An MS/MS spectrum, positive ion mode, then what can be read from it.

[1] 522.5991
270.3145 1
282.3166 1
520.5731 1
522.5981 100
The ion is C36H76N+. RT 736 s.
Fragment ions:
  270.3145 = C18H40N+
  282.3166 = C19H40N+
  522.5981 = precursor

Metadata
Organism or sample type: Cyanobacteria
MS platform: maXis
Preparation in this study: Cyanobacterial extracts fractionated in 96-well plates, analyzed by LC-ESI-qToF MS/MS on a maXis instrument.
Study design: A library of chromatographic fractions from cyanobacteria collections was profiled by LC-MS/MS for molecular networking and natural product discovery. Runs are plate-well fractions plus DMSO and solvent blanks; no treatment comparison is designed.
This injection: method: LC-ESI-qToF MS/MS, maXis
Study: Cyanobacteria
Repository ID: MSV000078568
